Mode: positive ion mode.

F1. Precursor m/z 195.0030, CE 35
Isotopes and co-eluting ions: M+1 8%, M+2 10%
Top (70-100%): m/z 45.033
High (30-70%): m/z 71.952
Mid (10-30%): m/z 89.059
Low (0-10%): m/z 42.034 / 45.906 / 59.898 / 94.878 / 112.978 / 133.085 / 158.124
Ion formula C3H9NaO6P+; adduct and structure open. Possibly formed in the source. Estimated probability 0.98. It comes off at 12.0 min.

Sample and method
Organism or sample type: Homo sapiens
Acquired on: Thermo Orbitrap Fusion Lumos Tribrid
Material: CAR-T cells
Method: HILIC positive mode
Health: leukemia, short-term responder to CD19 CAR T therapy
Treatment: untreated control
This injection: outcome: Short term responders
Project: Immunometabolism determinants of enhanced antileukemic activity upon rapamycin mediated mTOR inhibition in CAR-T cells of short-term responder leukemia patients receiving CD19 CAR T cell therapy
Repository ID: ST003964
